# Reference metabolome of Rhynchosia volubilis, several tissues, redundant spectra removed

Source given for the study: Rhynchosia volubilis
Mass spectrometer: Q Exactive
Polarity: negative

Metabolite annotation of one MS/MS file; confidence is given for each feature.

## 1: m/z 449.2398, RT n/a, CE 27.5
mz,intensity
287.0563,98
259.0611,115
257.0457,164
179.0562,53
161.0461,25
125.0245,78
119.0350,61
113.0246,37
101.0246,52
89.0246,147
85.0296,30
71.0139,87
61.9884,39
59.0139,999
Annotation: Composition C21H37O10-; not identified further. (p = 1.00).
Chance of each structure for C19H34O8 [M+CH3COO]-: 7-Megastigmene-3,6,9-triol 9-glucoside, CC(C=CC1(O)C(C)CC(O)CC1(C)C)OC1OC(CO)C(O)C(O)C1O (0.09) | Rehmaionoside B, CC(O)C=CC1(O)C(C)(C)CCCC1(C)OC1OC(CO)C(O)C(O)C1O (0.04) | other (0.87)
Fragment ions: m/z 59.0139 C2H3O2- | m/z 71.0139 C3H3O2- | m/z 89.0246 C3H5O3- | m/z 101.0246 C4H5O3- | m/z 119.0350 C4H7O4- | m/z 125.0245 C6H5O3- | m/z 179.0562 C6H11O6-

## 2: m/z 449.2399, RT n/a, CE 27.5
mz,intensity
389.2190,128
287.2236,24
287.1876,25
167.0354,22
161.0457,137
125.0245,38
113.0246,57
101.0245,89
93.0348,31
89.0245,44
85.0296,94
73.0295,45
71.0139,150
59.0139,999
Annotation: Composition C21H37O10-; not identified further. (p = 1.00).
Chance of each structure for C19H34O8 [M+CH3COO]-: 7-Megastigmene-3,6,9-triol 9-glucoside, CC(C=CC1(O)C(C)CC(O)CC1(C)C)OC1OC(CO)C(O)C(O)C1O (0.09) | Rehmaionoside B, CC(O)C=CC1(O)C(C)(C)CCCC1(C)OC1OC(CO)C(O)C(O)C1O (0.04) | other (0.87)
Fragment ions: m/z 59.0139 C2H3O2- | m/z 71.0139 C3H3O2- | m/z 73.0295 C3H5O2- | m/z 85.0296 C4H5O2- | m/z 89.0245 C3H5O3- | m/z 101.0245 C4H5O3- | m/z 113.0246 C5H5O3- | m/z 161.0457 C6H9O5- | m/z 389.2190 C19H33O8- loss of C2H4O2

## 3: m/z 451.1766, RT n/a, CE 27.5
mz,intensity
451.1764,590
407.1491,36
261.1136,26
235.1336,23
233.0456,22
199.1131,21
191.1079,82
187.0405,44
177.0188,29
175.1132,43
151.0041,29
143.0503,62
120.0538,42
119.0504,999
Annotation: Composition C26H27O7-; not identified further. (p = 1.00).
Fragment ions: m/z 119.0504 C8H7O- | m/z 143.0503 C10H7O- | m/z 175.1132 C12H15O- | m/z 187.0405 C11H7O3- | m/z 191.1079 C12H15O2- | m/z 451.1764 precursor

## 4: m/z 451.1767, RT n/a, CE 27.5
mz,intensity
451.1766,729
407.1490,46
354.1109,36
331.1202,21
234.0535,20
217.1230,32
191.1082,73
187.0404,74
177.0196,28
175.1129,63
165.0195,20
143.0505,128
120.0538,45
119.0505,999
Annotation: Composition C26H27O7-; not identified further. (p = 1.00).
Fragment ions: m/z 119.0505 C8H7O- | m/z 143.0505 C10H7O- | m/z 175.1129 C12H15O- | m/z 187.0404 C11H7O3- | m/z 191.1082 C12H15O2- | m/z 451.1766 precursor

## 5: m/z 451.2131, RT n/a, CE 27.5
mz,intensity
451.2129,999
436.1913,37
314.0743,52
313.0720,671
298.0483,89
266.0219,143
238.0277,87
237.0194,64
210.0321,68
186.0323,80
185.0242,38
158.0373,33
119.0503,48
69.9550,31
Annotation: Ion C27H31O6-, likely [M-H]- of C27H32O6; structure open. (p = 0.74).
Fragment ions: m/z 119.0503 C8H7O- | m/z 186.0323 C11H6O3-• | m/z 298.0483 C16H10O6-• | m/z 313.0720 C17H13O6- loss of C10H18 | m/z 451.2129 precursor

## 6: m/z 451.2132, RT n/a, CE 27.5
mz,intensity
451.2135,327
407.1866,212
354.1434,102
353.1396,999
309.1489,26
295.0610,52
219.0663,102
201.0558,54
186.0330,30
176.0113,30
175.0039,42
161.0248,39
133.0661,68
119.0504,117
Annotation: Ion C27H31O6-, likely [M-H]- of C27H32O6; structure open. (p = 0.77).
Fragment ions: m/z 119.0504 C8H7O- | m/z 133.0661 C9H9O- | m/z 201.0558 C12H9O3- | m/z 219.0663 C12H11O4- | m/z 295.0610 C17H11O5- loss of C10H20O | m/z 353.1396 C21H21O5- loss of C6H10O | m/z 407.1866 C25H27O5- loss of C2H4O | m/z 451.2135 precursor

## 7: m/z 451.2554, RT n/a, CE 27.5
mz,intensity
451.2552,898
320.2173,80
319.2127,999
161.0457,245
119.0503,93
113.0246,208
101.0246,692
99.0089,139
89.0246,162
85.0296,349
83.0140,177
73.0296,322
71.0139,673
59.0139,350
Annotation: Composition C21H39O10-; not identified further. Class: Fatty Acyls. (p = 1.00).
Fragment ions: m/z 59.0139 C2H3O2- | m/z 71.0139 C3H3O2- | m/z 73.0296 C3H5O2- | m/z 83.0140 C4H3O2- | m/z 85.0296 C4H5O2- | m/z 89.0246 C3H5O3- | m/z 99.0089 C4H3O3- | m/z 101.0246 C4H5O3- | m/z 113.0246 C5H5O3- | m/z 119.0503 C8H7O- | m/z 161.0457 C6H9O5- | m/z 319.2127 C16H31O6- loss of C5H8O4 | m/z 451.2552 precursor

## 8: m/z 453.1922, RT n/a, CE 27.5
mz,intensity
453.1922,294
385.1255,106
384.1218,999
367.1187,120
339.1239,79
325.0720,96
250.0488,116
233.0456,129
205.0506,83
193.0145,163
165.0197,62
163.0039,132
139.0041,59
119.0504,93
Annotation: Ion C26H29O7-, likely [M-H]- of C26H30O7; structure open. (p = 0.84).
Fragment ions: m/z 119.0504 C8H7O- | m/z 165.0197 C8H5O4- | m/z 193.0145 C9H5O5- | m/z 205.0506 C11H9O4- | m/z 233.0456 C12H9O5- | m/z 250.0488 C12H10O6-• | m/z 325.0720 C18H13O6- loss of C8H16O | m/z 339.1239 C20H19O5- loss of C6H10O2 | m/z 367.1187 C21H19O6- loss of C5H10O | m/z 384.1218 C21H20O7-• | m/z 453.1922 precursor

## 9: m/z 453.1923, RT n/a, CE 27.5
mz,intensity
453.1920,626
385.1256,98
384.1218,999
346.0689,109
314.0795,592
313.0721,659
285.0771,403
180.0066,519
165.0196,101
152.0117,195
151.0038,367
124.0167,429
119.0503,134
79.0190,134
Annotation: Ion C26H29O7-, likely [M-H]- of C26H30O7; structure open. (p = 0.81).
Fragment ions: m/z 79.0190 C5H3O- | m/z 119.0503 C8H7O- | m/z 124.0167 C6H4O3-• | m/z 152.0117 C7H4O4-• | m/z 165.0196 C8H5O4- | m/z 285.0771 C16H13O5- loss of C10H16O2 | m/z 313.0721 C17H13O6- loss of C9H16O | m/z 314.0795 C17H14O6-• | m/z 384.1218 C21H20O7-• | m/z 453.1920 precursor

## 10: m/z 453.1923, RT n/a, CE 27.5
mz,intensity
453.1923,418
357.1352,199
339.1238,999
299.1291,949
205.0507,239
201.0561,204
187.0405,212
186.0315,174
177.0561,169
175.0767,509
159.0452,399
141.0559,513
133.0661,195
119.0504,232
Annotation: Ion C26H29O7-, likely [M-H]- of C26H30O7; structure open. (p = 0.99).
Fragment ions: m/z 119.0504 C8H7O- | m/z 133.0661 C9H9O- | m/z 141.0559 C7H9O3- | m/z 159.0452 C10H7O2- | m/z 175.0767 C11H11O2- | m/z 177.0561 C10H9O3- | m/z 187.0405 C11H7O3- | m/z 201.0561 C12H9O3- | m/z 205.0507 C11H9O4- | m/z 299.1291 C18H19O4- loss of C8H10O3 | m/z 339.1238 C20H19O5- loss of C6H10O2 | m/z 357.1352 C20H21O6- loss of C6H8O | m/z 453.1923 precursor

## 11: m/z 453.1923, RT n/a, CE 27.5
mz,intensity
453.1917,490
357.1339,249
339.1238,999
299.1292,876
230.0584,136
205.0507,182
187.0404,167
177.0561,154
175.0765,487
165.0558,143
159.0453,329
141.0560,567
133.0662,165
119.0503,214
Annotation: Ion C26H29O7-, likely [M-H]- of C26H30O7; structure open. (p = 0.99).
Fragment ions: m/z 119.0503 C8H7O- | m/z 133.0662 C9H9O- | m/z 141.0560 C7H9O3- | m/z 159.0453 C10H7O2- | m/z 165.0558 C9H9O3- | m/z 175.0765 C11H11O2- | m/z 177.0561 C10H9O3- | m/z 187.0404 C11H7O3- | m/z 205.0507 C11H9O4- | m/z 230.0584 C13H10O4-• | m/z 299.1292 C18H19O4- loss of C8H10O3 | m/z 339.1238 C20H19O5- loss of C6H10O2 | m/z 357.1339 C20H21O6- loss of C6H8O | m/z 453.1917 precursor

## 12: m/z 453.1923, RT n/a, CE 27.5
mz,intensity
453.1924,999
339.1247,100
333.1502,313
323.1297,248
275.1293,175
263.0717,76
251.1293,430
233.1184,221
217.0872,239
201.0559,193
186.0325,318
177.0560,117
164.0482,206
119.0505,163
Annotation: Ion C26H29O7-, likely [M-H]- of C26H30O7; structure open. (p = 0.97).
Fragment ions: m/z 119.0505 C8H7O- | m/z 164.0482 C9H8O3-• | m/z 177.0560 C10H9O3- | m/z 186.0325 C11H6O3-• | m/z 201.0559 C12H9O3- | m/z 217.0872 C13H13O3- | m/z 233.1184 C14H17O3- | m/z 251.1293 C14H19O4- | m/z 263.0717 C17H11O3- loss of C9H18O4 | m/z 275.1293 C16H19O4- loss of C10H10O3 | m/z 323.1297 C20H19O4- loss of C6H10O3 | m/z 333.1502 C22H21O3- loss of C4H8O4 | m/z 339.1247 C20H19O5- loss of C6H10O2 | m/z 453.1924 precursor

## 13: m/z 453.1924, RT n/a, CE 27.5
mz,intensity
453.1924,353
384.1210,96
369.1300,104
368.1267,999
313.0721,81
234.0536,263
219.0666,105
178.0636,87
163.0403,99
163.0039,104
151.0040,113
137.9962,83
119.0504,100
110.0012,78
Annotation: Ion C26H29O7-, likely [M-H]- of C26H30O7; structure open. (p = 0.98).
Fragment ions: m/z 119.0504 C8H7O- | m/z 163.0403 C9H7O3- | m/z 219.0666 C12H11O4- | m/z 234.0536 C12H10O5-• | m/z 313.0721 C17H13O6- loss of C9H16O | m/z 368.1267 C21H20O6-• | m/z 453.1924 precursor

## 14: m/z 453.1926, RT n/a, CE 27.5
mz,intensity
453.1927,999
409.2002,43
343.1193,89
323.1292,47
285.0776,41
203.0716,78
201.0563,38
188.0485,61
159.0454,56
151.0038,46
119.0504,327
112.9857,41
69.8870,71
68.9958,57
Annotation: Ion C26H29O7-, likely [M-H]- of C26H30O7; structure open. (p = 0.80).
Fragment ions: m/z 119.0504 C8H7O- | m/z 159.0454 C10H7O2- | m/z 188.0485 C11H8O3-• | m/z 201.0563 C12H9O3- | m/z 203.0716 C12H11O3- | m/z 285.0776 C16H13O5- loss of C10H16O2 | m/z 323.1292 C20H19O4- loss of C6H10O3 | m/z 343.1193 C19H19O6- loss of C7H10O | m/z 453.1927 precursor

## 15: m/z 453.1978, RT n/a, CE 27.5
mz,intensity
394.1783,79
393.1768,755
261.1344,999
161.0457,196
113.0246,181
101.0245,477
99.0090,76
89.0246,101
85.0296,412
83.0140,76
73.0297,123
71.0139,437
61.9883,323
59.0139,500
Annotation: Composition C19H33O12-; not identified further. (p = 1.00).
Fragment ions: m/z 59.0139 C2H3O2- | m/z 71.0139 C3H3O2- | m/z 73.0297 C3H5O2- | m/z 83.0140 C4H3O2- | m/z 85.0296 C4H5O2- | m/z 89.0246 C3H5O3- | m/z 99.0090 C4H3O3- | m/z 101.0245 C4H5O3- | m/z 113.0246 C5H5O3- | m/z 161.0457 C6H9O5- | m/z 261.1344 C12H21O6- loss of C7H12O6 | m/z 393.1768 C17H29O10- loss of C2H4O2

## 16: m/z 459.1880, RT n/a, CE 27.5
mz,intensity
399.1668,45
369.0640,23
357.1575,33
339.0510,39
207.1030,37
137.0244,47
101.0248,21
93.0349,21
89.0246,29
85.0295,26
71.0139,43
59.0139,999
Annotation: Composition C21H31O11-; not identified further. (p = 0.99).
Fragment ions: m/z 59.0139 C2H3O2- | m/z 71.0139 C3H3O2- | m/z 137.0244 C7H5O3- | m/z 399.1668 C19H27O9- loss of C2H4O2

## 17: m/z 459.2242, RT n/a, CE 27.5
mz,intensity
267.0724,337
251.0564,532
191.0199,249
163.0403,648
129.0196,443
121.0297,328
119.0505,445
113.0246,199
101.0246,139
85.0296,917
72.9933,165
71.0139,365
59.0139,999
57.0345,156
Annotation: Composition C22H35O10-; not identified further. (p = 0.99).
Fragment ions: m/z 57.0345 C3H5O- | m/z 59.0139 C2H3O2- | m/z 71.0139 C3H3O2- | m/z 72.9933 C2HO3- | m/z 85.0296 C4H5O2- | m/z 101.0246 C4H5O3- | m/z 113.0246 C5H5O3- | m/z 119.0505 C8H7O- | m/z 121.0297 C7H5O2- | m/z 129.0196 C5H5O4- | m/z 163.0403 C9H7O3- | m/z 191.0199 C6H7O7- | m/z 251.0564 C12H11O6- | m/z 267.0724 C9H15O9- loss of C13H20O

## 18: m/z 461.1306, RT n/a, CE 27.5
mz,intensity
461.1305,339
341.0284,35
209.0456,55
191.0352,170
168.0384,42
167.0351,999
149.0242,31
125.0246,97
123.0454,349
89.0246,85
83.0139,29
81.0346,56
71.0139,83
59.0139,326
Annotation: Composition C19H25O13-; not identified further. Class: Organooxygen compounds. (p = 1.00).
Fragment ions: m/z 59.0139 C2H3O2- | m/z 71.0139 C3H3O2- | m/z 81.0346 C5H5O- | m/z 89.0246 C3H5O3- | m/z 123.0454 C7H7O2- | m/z 125.0246 C6H5O3- | m/z 167.0351 C8H7O4- | m/z 191.0352 C10H7O4- | m/z 209.0456 C10H9O5- | m/z 461.1305 precursor

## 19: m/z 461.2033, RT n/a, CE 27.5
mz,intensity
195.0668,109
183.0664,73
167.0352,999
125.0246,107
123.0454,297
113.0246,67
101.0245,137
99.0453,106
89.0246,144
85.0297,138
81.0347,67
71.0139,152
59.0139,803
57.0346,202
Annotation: Composition C21H33O11-; not identified further. (p = 1.00).
Fragment ions: m/z 57.0346 C3H5O- | m/z 59.0139 C2H3O2- | m/z 71.0139 C3H3O2- | m/z 81.0347 C5H5O- | m/z 85.0297 C4H5O2- | m/z 89.0246 C3H5O3- | m/z 99.0453 C5H7O2- | m/z 101.0245 C4H5O3- | m/z 113.0246 C5H5O3- | m/z 123.0454 C7H7O2- | m/z 125.0246 C6H5O3- | m/z 167.0352 C8H7O4- | m/z 183.0664 C9H11O4- | m/z 195.0668 C10H11O4-

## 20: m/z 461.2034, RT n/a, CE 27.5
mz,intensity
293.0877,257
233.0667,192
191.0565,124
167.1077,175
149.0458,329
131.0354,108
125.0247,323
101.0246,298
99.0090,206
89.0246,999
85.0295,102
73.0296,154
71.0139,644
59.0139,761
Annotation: Ion C21H33O11-, likely [M-H]- of C21H34O11; structure open. (p = 0.99).
Fragment ions: m/z 59.0139 C2H3O2- | m/z 71.0139 C3H3O2- | m/z 73.0296 C3H5O2- | m/z 85.0295 C4H5O2- | m/z 89.0246 C3H5O3- | m/z 99.0090 C4H3O3- | m/z 101.0246 C4H5O3- | m/z 125.0247 C6H5O3- | m/z 131.0354 C5H7O4- | m/z 149.0458 C5H9O5- | m/z 167.1077 C10H15O2- | m/z 191.0565 C7H11O6- | m/z 233.0667 C9H13O7- | m/z 293.0877 C11H17O9- loss of C10H16O2

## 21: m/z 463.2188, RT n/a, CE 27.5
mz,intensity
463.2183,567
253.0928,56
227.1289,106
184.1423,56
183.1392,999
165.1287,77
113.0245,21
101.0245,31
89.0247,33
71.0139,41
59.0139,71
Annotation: Ion C21H35O11-, likely [M-H]- of C21H36O11; structure open. (p = 0.97).
Fragment ions: m/z 59.0139 C2H3O2- | m/z 71.0139 C3H3O2- | m/z 165.1287 C11H17O- | m/z 183.1392 C11H19O2- | m/z 227.1289 C12H19O4- | m/z 253.0928 C9H17O8- | m/z 463.2183 precursor

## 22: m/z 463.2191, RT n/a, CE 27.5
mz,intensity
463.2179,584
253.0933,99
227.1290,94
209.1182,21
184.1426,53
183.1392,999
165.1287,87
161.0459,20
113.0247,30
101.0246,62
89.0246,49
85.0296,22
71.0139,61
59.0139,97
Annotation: Ion C21H35O11-, likely [M-H]- of C21H36O11; structure open. (p = 0.97).
Fragment ions: m/z 59.0139 C2H3O2- | m/z 71.0139 C3H3O2- | m/z 89.0246 C3H5O3- | m/z 101.0246 C4H5O3- | m/z 165.1287 C11H17O- | m/z 183.1392 C11H19O2- | m/z 227.1290 C12H19O4- | m/z 253.0933 C9H17O8- | m/z 463.2179 precursor

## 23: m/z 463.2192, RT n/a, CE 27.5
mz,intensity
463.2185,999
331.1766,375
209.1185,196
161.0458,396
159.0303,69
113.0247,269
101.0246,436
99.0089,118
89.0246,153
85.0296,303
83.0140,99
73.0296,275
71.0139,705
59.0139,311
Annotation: Ion C21H35O11-, likely [M-H]- of C21H36O11; structure open. Class: Prenol lipids. (p = 0.96).
Fragment ions: m/z 59.0139 C2H3O2- | m/z 71.0139 C3H3O2- | m/z 73.0296 C3H5O2- | m/z 83.0140 C4H3O2- | m/z 85.0296 C4H5O2- | m/z 89.0246 C3H5O3- | m/z 99.0089 C4H3O3- | m/z 101.0246 C4H5O3- | m/z 113.0247 C5H5O3- | m/z 159.0303 C6H7O5- | m/z 161.0458 C6H9O5- | m/z 209.1185 C12H17O3- | m/z 331.1766 C16H27O7- loss of C5H8O4 | m/z 463.2185 precursor

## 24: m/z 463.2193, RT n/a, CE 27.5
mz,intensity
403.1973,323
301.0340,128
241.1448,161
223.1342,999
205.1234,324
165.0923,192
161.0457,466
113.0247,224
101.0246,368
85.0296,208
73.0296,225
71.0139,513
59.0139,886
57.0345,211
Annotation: Ion C21H35O11-, likely [M+CH3COO]- of C19H32O9; structure open. (p = 0.79).
Fragment ions: m/z 57.0345 C3H5O- | m/z 59.0139 C2H3O2- | m/z 71.0139 C3H3O2- | m/z 73.0296 C3H5O2- | m/z 85.0296 C4H5O2- | m/z 101.0246 C4H5O3- | m/z 113.0247 C5H5O3- | m/z 161.0457 C6H9O5- | m/z 165.0923 C10H13O2- | m/z 205.1234 C13H17O2- | m/z 223.1342 C13H19O3- | m/z 241.1448 C13H21O4- | m/z 403.1973 C19H31O9- loss of C2H4O2

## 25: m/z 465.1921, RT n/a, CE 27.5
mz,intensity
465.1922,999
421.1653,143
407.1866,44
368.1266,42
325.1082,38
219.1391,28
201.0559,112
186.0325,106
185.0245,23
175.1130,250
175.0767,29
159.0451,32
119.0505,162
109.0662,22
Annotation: Ion C27H29O7-, likely [M-H]- of C27H30O7; structure open. (p = 0.95).
Fragment ions: m/z 109.0662 C7H9O- | m/z 119.0505 C8H7O- | m/z 159.0451 C10H7O2- | m/z 175.0767 C11H11O2- | m/z 175.1130 C12H15O- | m/z 186.0325 C11H6O3-• | m/z 201.0559 C12H9O3- | m/z 219.1391 C14H19O2- | m/z 325.1082 C19H17O5- loss of C8H12O2 | m/z 368.1266 C21H20O6-• | m/z 407.1866 C25H27O5- loss of C2H2O2 | m/z 421.1653 C25H25O6- loss of C2H4O | m/z 465.1922 precursor

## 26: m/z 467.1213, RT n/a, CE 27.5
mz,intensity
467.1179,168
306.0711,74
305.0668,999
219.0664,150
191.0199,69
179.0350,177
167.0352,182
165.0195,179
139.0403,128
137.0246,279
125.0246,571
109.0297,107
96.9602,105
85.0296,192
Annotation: Ion C21H23O12-, likely [M-H]- of C21H24O12; structure open. Class: Flavonoids. (p = 0.98).
Fragment ions: m/z 85.0296 C4H5O2- | m/z 109.0297 C6H5O2- | m/z 125.0246 C6H5O3- | m/z 137.0246 C7H5O3- | m/z 139.0403 C7H7O3- | m/z 165.0195 C8H5O4- | m/z 167.0352 C8H7O4- | m/z 179.0350 C9H7O4- | m/z 191.0199 C6H7O7- | m/z 219.0664 C12H11O4- | m/z 305.0668 C15H13O7- loss of C6H10O5 | m/z 467.1179 precursor

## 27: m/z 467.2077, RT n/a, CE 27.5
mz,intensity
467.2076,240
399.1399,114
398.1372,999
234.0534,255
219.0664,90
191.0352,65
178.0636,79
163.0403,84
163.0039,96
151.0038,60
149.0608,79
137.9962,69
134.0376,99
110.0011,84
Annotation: Ion C27H31O7-, likely [M-H]- of C27H32O7; structure open. (p = 0.79).
Fragment ions: m/z 149.0608 C9H9O2- | m/z 163.0403 C9H7O3- | m/z 191.0352 C10H7O4- | m/z 219.0664 C12H11O4- | m/z 234.0534 C12H10O5-• | m/z 398.1372 C22H22O7-• | m/z 467.2076 precursor

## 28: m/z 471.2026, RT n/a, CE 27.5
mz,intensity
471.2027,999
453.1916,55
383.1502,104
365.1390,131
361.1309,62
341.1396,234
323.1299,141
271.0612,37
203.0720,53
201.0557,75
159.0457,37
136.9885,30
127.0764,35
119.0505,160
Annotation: Ion C26H31O8-, likely [M-H]- of C26H32O8; structure open. (p = 0.96).
Fragment ions: m/z 119.0505 C8H7O- | m/z 127.0764 C7H11O2- | m/z 159.0457 C10H7O2- | m/z 201.0557 C12H9O3- | m/z 203.0720 C12H11O3- | m/z 271.0612 C15H11O5- | m/z 323.1299 C20H19O4- loss of C6H12O4 | m/z 341.1396 C20H21O5- loss of C6H10O3 | m/z 361.1309 C19H21O7- loss of C7H10O | m/z 365.1390 C22H21O5- loss of C4H10O3 | m/z 383.1502 C22H23O6- loss of C4H8O2 | m/z 453.1916 C26H29O7- loss of H2O | m/z 471.2027 precursor

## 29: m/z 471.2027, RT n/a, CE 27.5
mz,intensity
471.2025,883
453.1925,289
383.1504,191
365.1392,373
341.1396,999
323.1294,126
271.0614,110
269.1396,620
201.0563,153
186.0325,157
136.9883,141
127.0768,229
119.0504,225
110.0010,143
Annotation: Ion C26H31O8-, likely [M-H]- of C26H32O8; structure open. (p = 0.99).
Fragment ions: m/z 119.0504 C8H7O- | m/z 127.0768 C7H11O2- | m/z 186.0325 C11H6O3-• | m/z 201.0563 C12H9O3- | m/z 269.1396 C14H21O5- | m/z 271.0614 C15H11O5- | m/z 323.1294 C20H19O4- loss of C6H12O4 | m/z 341.1396 C20H21O5- loss of C6H10O3 | m/z 365.1392 C22H21O5- loss of C4H10O3 | m/z 383.1504 C22H23O6- loss of C4H8O2 | m/z 453.1925 C26H29O7- loss of H2O | m/z 471.2025 precursor

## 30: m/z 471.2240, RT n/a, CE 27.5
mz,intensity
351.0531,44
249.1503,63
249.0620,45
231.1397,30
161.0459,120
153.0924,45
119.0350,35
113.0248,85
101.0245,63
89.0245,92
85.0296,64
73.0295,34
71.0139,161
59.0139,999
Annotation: Ion C23H35O10-, likely [M-H]- of C23H36O10; structure open. (p = 0.73).
Fragment ions: m/z 59.0139 C2H3O2- | m/z 71.0139 C3H3O2- | m/z 85.0296 C4H5O2- | m/z 89.0245 C3H5O3- | m/z 101.0245 C4H5O3- | m/z 113.0248 C5H5O3- | m/z 153.0924 C9H13O2- | m/z 161.0459 C6H9O5- | m/z 249.0620 C9H13O8- | m/z 249.1503 C15H21O3-

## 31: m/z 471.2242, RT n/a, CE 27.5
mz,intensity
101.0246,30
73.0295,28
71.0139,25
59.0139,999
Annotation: Ion C23H35O10-; neutral C23H36O10, RDBE 6; structure open.
Fragment ions: m/z 59.0139 C2H3O2-

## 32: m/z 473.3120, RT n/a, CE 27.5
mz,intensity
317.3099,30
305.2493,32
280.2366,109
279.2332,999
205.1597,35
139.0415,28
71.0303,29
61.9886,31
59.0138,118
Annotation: No confident match or formula.

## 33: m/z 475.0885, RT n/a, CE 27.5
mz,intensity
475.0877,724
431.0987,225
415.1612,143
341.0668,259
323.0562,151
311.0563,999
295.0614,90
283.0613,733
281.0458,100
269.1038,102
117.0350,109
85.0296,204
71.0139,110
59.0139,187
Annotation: Ion C22H19O12-, likely [M-H]- of C22H20O12; structure open. (p = 0.98).
Fragment ions: m/z 59.0139 C2H3O2- | m/z 71.0139 C3H3O2- | m/z 85.0296 C4H5O2- | m/z 117.0350 C8H5O- | m/z 281.0458 C16H9O5- loss of C6H10O7 | m/z 283.0613 C16H11O5- loss of C6H8O7 | m/z 295.0614 C17H11O5- loss of C5H8O7 | m/z 311.0563 C17H11O6- loss of C5H8O6 | m/z 323.0562 C18H11O6- loss of C4H8O6 | m/z 341.0668 C18H13O7- loss of C4H6O5 | m/z 431.0987 C21H19O10- loss of CO2 | m/z 475.0877 precursor
